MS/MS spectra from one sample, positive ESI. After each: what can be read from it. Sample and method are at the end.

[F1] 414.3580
57.0340:1 57.0706:1 60.0815:8[C3H10N+] 67.0548:1 71.0861:2 80.0497:2 85.0290:100[C4H5O2+] 86.0327:2 89.0599:2 95.0859:2 119.0860:2 144.1026:2 355.2851:2 414.3562:11[C24H48NO4+ precursor]
CAR 17:0, C24H47NO4, [M+H]+; acylcarnitine by its class-specific fragments.

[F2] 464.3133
55.0550:7[C4H7+] 56.0501:5[C3H6N+] 58.0656:5[C3H8N+] 67.0551:8[C5H7+] 69.0706:9[C5H9+] 70.0659:7[C4H8N+] 81.0707:12[C6H9+] 82.0655:4 83.0861:7[C6H11+] 84.0811:16[C5H10N+] 95.0860:12[C7H11+] 97.1012:3 98.0971:3 98.9843:5[H4O4P+] 109.1019:4[C8H13+] 155.0107:4[C3H8O5P+] 292.3011:100[C20H38N+ (loss of C3H9O6P)] 293.3018:10 310.3083:44 311.3131:4 390.2781:7[C20H41NO4P+ (loss of C3H6O2)] 446.3084:7
Likely formula C23H46NO6P ([M+H]+, ion C23H47NO6P+).
Structure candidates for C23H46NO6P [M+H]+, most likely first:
  CCCCCC=CCC=CCCCCCCCCNCCOP(=O)(O)OCC(O)CO (in silico): 13%
  not listed: 87%

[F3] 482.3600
57.0704:2[C4H9+] 60.0814:8[C3H10N+] 71.0737:1 71.0859:2[C5H11+] 75.0445:1[C3H7O2+] 86.0970:22[C5H12N+] 104.1075:100[C5H14NO+] 105.1103:3 124.9993:12[C2H6O4P+] 184.0730:22 482.3558:4
C24H52NO6P, seen as [M+H]+: LPC O-16:0. (ether lysophosphatidylcholine). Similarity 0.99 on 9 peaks.

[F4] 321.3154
55.0549:46[C4H7+] 57.0706:47[C4H9+] 67.0551:36[C5H7+] 69.0705:100[C5H9+] 71.0861:35[C5H11+] 79.0544:10[C6H7+] 81.0706:65[C6H9+] 83.0861:88[C6H11+] 85.1017:14[C6H13+] 89.0600:10 93.0702:19[C7H9+] 95.0860:72[C7H11+] 97.1013:67[C7H13+] 107.0860:13[C8H11+] 109.1019:43[C8H13+] 111.1173:24[C8H15+] 121.1011:25[C9H13+] 123.1173:19[C9H15+ (loss of C13H26O)] 135.1167:25[C10H15+ (loss of C12H26O)] 149.1319:15 303.3057:20[C22H39+ (loss of H2O)] 321.3136:45[C22H41O+ precursor]
Composition C22H41O+; not identified further. Likely class: Fatty Acyls.

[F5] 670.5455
55.0548:2 57.0339:9[C3H5O+] 57.0705:73[C4H9+] 58.0740:2 59.0496:81[C3H7O+] 60.0530:1 69.0703:5[C5H9+] 71.0860:100[C5H11+] 72.0891:2 83.0858:3 97.1018:5[C7H13+] 99.0814:1 101.0966:3 111.1171:1 113.1332:5[C8H17+] 115.0763:1 117.0914:17[C6H13O2+] 171.1738:1 175.1336:1 301.0328:1
Likely formula C35H72O10 ([M+NH4]+, ion C35H76NO10+). Likely class: Organooxygen compounds.
Structure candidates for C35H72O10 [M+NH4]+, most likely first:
  CCCCCCCCOCC(C)OCC(C)OCC(C)OCC(C)OCC(C)OCC(C)OCC(C)OCC(C)OCC(C)O (in silico): 13%
  not listed: 87%

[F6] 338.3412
55.0547:40[C4H7+] 57.0704:70[C4H9+] 67.0547:25[C5H7+] 69.0702:100[C5H9+] 71.0859:48[C5H11+] 81.0703:45[C6H9+] 83.0857:91[C6H11+] 85.1014:21[C6H13+] 93.0707:21[C7H9+] 95.0856:48[C7H11+] 97.0649:23[C6H9O+] 97.1019:71[C7H13+] 100.0765:25[C5H10NO+] 107.0856:23[C8H11+] 109.1014:28[C8H13+] 111.0804:21[C7H11O+] 111.1169:29[C8H15+] 114.0913:26[C6H12NO+] 121.1020:27[C9H13+] 135.1162:30 149.1331:21[C11H17+ (loss of C11H27NO)] 338.3402:25[C22H44NO+ precursor]
Composition C22H44NO+; not identified further. Likely class: Fatty Acyls.

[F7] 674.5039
55.0548:3 57.0339:3 57.0705:74[C4H9+] 58.0740:1 59.0496:48[C3H7O+] 69.0704:3 71.0860:100[C5H11+] 72.0892:3 83.0858:3 87.0445:4 89.0598:30[C4H9O2+] 97.1019:5[C7H13+] 101.0968:1 111.1171:1 113.1331:5[C8H17+] 117.0913:8[C6H13O2+] 133.0860:15[C6H13O3+] 171.1738:1 177.1127:3 184.0731:3 301.0385:2
Likely formula C33H68O12 ([M+NH4]+, ion C33H72NO12+). Likely class: Organooxygen compounds.
Structure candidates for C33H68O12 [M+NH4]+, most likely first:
  CCCCCCCCOCC(C)OCC(C)OCC(C)OCCOCCOCCOCCOCCOCCOCCOCCO (in silico): 21%
  CCCCCCCCCCCOCCOCCOCCOCCOCCOCCOCCOCCOCCOCCOCCO: 4%
  not listed: 75%

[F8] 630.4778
55.0548:2 57.0341:3 57.0705:71[C4H9+] 58.0740:1 59.0496:45[C3H7O+] 69.0705:4[C5H9+] 71.0860:100[C5H11+] 72.0892:2 83.0859:2 87.0449:3 89.0598:27[C4H9O2+] 97.1021:4 101.0968:1 111.1171:1 113.1333:5[C8H17+] 117.0915:7[C6H13O2+] 133.0860:12[C6H13O3+] 177.1133:1 301.0273:1
Likely formula C31H64O11 ([M+NH4]+, ion C31H68NO11+).
Structure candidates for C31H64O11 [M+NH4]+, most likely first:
  CCCCCCCCOCC(C)OCC(C)OCC(C)OCCOCCOCCOCCOCCOCCOCCO (in silico): 15%
  CCCCCCCCCCCOCCOCCOCCOCCOCCOCCOCCOCCOCCOCCO: 3%
  not listed: 82%

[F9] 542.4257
55.0548:2 57.0340:3 57.0704:69[C4H9+] 59.0496:50[C3H7O+] 69.0704:4 71.0859:100[C5H11+] 72.0892:2 83.0856:2 87.0447:2 89.0606:21[C4H9O2+] 97.1018:5[C7H13+] 101.0968:2 111.1171:1 113.1332:5[C8H17+] 117.0913:8[C6H13O2+] 133.0857:13[C6H13O3+] 177.1133:1 239.1512:3
Likely formula C27H56O9 ([M+NH4]+, ion C27H60NO9+). Likely class: Organooxygen compounds.
Structure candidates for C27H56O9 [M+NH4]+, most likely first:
  CCCCCCCCOCC(C)OCC(C)OCC(C)OCCOCCOCCOCCOCCO (in silico): 11%
  CCCCC(CC)COCC(C)OCC(C)OCC(C)OCCOCCOCCOCCOCCO (in silico): 3%
  not listed: 86%

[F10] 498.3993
55.0547:3 57.0340:3 57.0705:70[C4H9+] 58.0740:1 59.0496:52[C3H7O+] 69.0703:3 71.0860:100[C5H11+] 72.0891:3 83.0857:3 87.0447:2 89.0606:18[C4H9O2+] 97.1020:4 101.0968:2 111.1171:1 113.1332:6[C8H17+] 117.0914:8[C6H13O2+] 133.0858:6[C6H13O3+] 171.1738:1 177.1133:2 195.1230:6[C8H19O5+] 301.0328:1
Likely formula C25H52O8 ([M+NH4]+, ion C25H56NO8+). Likely class: Organooxygen compounds.
Structure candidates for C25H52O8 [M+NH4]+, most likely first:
  CCCCCCCCOCC(C)OCC(C)OCC(C)OCCOCCOCCOCCO (in silico): 11%
  CCCCC(CC)COCC(C)OCC(C)OCC(C)OCCOCCOCCOCCO (in silico): 3%
  not listed: 86%

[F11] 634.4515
57.0704:25[C4H9+] 71.0860:47[C5H11+] 85.1015:26[C6H13+] 87.0447:17[C4H7O2+] 89.0597:100[C4H9O2+] 90.0633:2 91.0551:3[C7H7+ benzyl/tropylium] 93.0700:3[C7H9+] 119.0862:3[C9H11+] 121.0650:23[C8H9O+] 131.0704:3[C6H11O3+] 133.0859:42[C6H13O3+] 135.0806:4[C9H11O+] 147.0806:10[C10H11O+] 149.0959:6[C10H13O+] 163.1111:4 165.0896:10 177.1133:5[C8H17O4+] 209.1178:2[C12H17O3+] 247.2061:24[C17H27O+] 248.2108:2 291.2307:19
Putatively Nonoxynol-9 (C33H60O10, [M+NH4]+): CCCCCCCCCc1ccc(OCCOCCOCCOCCOCCOCCOCCOCCOCCO)cc1.

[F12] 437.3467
55.0547:3 57.0339:4 57.0705:79[C4H9+] 58.0739:2 59.0496:57[C3H7O+] 69.0704:5[C5H9+] 71.0859:100[C5H11+] 72.0891:2 83.0860:4 85.1015:1 87.0451:1 89.0606:18[C4H9O2+] 97.1019:4 101.0967:1 111.1171:1 113.1329:2 117.0913:6[C6H13O2+] 133.0857:7[C6H13O3+] 151.0956:3 266.2845:5 284.2929:2
Likely formula C23H48O7 ([M+H]+, ion C23H49O7+).
Structure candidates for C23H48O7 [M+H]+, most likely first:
  CCCCCCCCOCC(C)OCC(C)OCC(C)OCCOCCOCCO (in silico): 8%
  CCCCC(CC)COCC(C)OCC(C)OCC(C)OCCOCCOCCO (in silico): 3%
  not listed: 89%

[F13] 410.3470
55.0549:2 57.0340:4 57.0706:68[C4H9+] 58.0735:1 59.0497:50[C3H7O+] 69.0705:3 71.0861:100[C5H11+] 72.0895:2 83.0859:3 85.1014:2 89.0598:15 97.1012:4 101.0968:1 107.0704:3 111.1171:1 113.1324:4[C8H17+] 117.0917:8[C6H13O2+] 133.0860:2 171.1738:1
Likely formula C21H44O6 ([M+NH4]+, ion C21H48NO6+). Likely class: Organooxygen compounds.
Structure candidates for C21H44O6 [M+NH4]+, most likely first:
  CCCCCCCCOCC(C)OCC(C)OCC(C)OCCOCCO (in silico): 11%
  not listed: 89%

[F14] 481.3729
55.0547:3 57.0340:5[C3H5O+] 57.0705:80[C4H9+] 59.0496:56[C3H7O+] 60.0814:2 69.0704:4[C5H9+] 71.0860:100[C5H11+] 83.0858:4 85.1015:3 86.0970:8 87.0447:2 89.0598:22[C4H9O2+] 95.0861:2 97.1019:4[C7H13+] 104.1075:22 113.1331:2 117.0914:7[C6H13O2+] 124.9992:5 133.0858:6[C6H13O3+] 184.0727:7 195.1226:3 341.3052:7
Likely formula C25H52O8 ([M+H]+, ion C25H53O8+). Likely class: Organooxygen compounds.
Structure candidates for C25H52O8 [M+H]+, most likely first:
  CCCCCCCCOCC(C)OCC(C)OCC(C)OCCOCCOCCOCCO (in silico): 8%
  CCCCC(CC)COCC(C)OCC(C)OCC(C)OCCOCCOCCOCCO (in silico): 4%
  not listed: 88%

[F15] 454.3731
55.0548:2 57.0340:4 57.0705:71[C4H9+] 58.0740:1 59.0496:50[C3H7O+] 69.0703:3 71.0860:100[C5H11+] 72.0892:2 83.0859:3 85.1015:1 89.0597:13[C4H9O2+] 97.1022:4 101.0968:2 103.0753:2 111.1171:1 113.1331:5[C8H17+] 117.0913:9[C6H13O2+] 133.0859:7[C6H13O3+] 151.0956:3 171.1738:1 209.1405:1
Likely formula C23H48O7 ([M+NH4]+, ion C23H52NO7+). Likely class: Organooxygen compounds.
Structure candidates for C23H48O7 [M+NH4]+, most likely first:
  CCCCCCCCOCC(C)OCC(C)OCC(C)OCCOCCOCCO (in silico): 18%
  not listed: 82%

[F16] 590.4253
57.0705:26[C4H9+] 71.0860:53[C5H11+] 85.1015:27[C6H13+] 87.0447:11[C4H7O2+] 89.0598:100 91.0541:3 93.0698:4[C7H9+] 119.0485:2 119.0867:3 121.0648:28[C8H9O+] 133.0858:42 135.0809:5[C9H11O+] 147.0802:10[C10H11O+] 149.0961:6[C10H13O+] 163.1110:4 165.0899:11 177.1133:5 177.1285:2 209.1169:4 247.2056:24 248.2107:2 291.2300:17
Likely formula C31H56O9 ([M+NH4]+, ion C31H60NO9+).
Structure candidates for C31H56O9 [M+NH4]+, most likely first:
  CCCCCCCCCc1ccc(OCCOCCOCCOCCOCCOCCOCCOCCO)cc1: 42%
  CCCCCCC(C)(C)c1ccc(OCCOCCOCCOCCOCCOCCOCCOCCO)cc1: 7%
  CCC(C)CCC(CC)c1ccc(OCCOCCOCCOCCOCCOCCOCCOCCO)cc1: 3%
  not listed: 48%

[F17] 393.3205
55.0548:2 57.0339:4[C3H5O+] 57.0705:83[C4H9+] 58.0740:1 59.0496:55[C3H7O+] 69.0703:4 71.0860:100[C5H11+] 72.0893:2 83.0859:3 85.1016:2 89.0598:17 97.1019:3 107.0703:2 111.1171:1 113.1331:2 117.0913:6[C6H13O2+] 133.0860:2
Likely formula C21H44O6 ([M+H]+, ion C21H45O6+). Likely class: Organooxygen compounds.
Structure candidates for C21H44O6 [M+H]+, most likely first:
  CCCCCCCCOCC(C)OCC(C)OCC(C)OCCOCCO (in silico): 15%
  CCCCC(CC)COCC(C)OCC(C)OCC(C)OCCOCCO (in silico): 5%
  not listed: 80%

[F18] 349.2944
55.0547:3[C4H7+] 57.0340:5 57.0705:83[C4H9+] 58.0740:1 59.0496:55[C3H7O+] 69.0705:5[C5H9+] 71.0860:100[C5H11+] 72.0891:2 73.0656:1[C4H9O+] 83.0858:4[C6H11+] 85.1015:12[C6H13+] 87.0447:2[C4H7O2+] 89.0598:28 97.1021:3[C7H13+] 103.0753:2[C5H11O2+] 107.0703:1[C4H11O3+] 111.1171:1[C8H15+] 113.1332:2[C8H17+] 117.0913:4[C6H13O2+] 133.0860:6 151.0960:2 250.2038:4
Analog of 3,6,9,12-Tetraoxatetracosan-1-ol (CCCCCCCCCCCCOCCOCCOCCOCCO); mass difference -14.0157, -CH2. Ion C19H41O5+, neutral C19H40O5. The formula is firmer than the structure. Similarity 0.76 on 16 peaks.

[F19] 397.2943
57.0705:30[C4H9+] 58.0740:2 59.0496:1 69.0704:1 71.0860:32[C5H11+] 72.0892:2 73.0655:5[C4H9O+] 83.0858:4 85.1015:29[C6H13+] 86.1045:2 87.0444:2 89.0598:100 90.0633:6 99.1174:1 121.0651:4 133.0858:30 134.0888:2 141.1644:1 151.0962:2 177.1127:4 195.1234:1 239.1469:3
Composition C23H41O5+; not identified further. This ion alone may not settle the call.

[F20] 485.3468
57.0705:31[C4H9+] 71.0860:34[C5H11+] 72.0892:2 73.0655:6[C4H9O+] 83.0859:4 85.1015:26[C6H13+] 86.1047:2 87.0447:4[C4H7O2+] 89.0598:100 90.0632:4 91.0550:16[C7H7+] 99.1174:2 105.0700:4 117.0916:3 121.0649:7[C8H9O+] 133.0860:29 133.1008:64[C10H13+] 134.0888:2 134.1055:2 147.0806:4 149.0966:3 177.1131:4
Composition C27H49O7+; not identified further. This ion alone may not settle the call.

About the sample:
Source given for the study: Rattus norvegicus
Instrument: Thermo Q Exactive HF-X Orbitrap
Method: positive ion mode, reversed phase HSS T3
Sample: chromatography: Reversed phase; ACQUITY UPLC HSS T3 (100 x 2.1mm,1.8um); material: Rat H9C2 cell line
Dataset: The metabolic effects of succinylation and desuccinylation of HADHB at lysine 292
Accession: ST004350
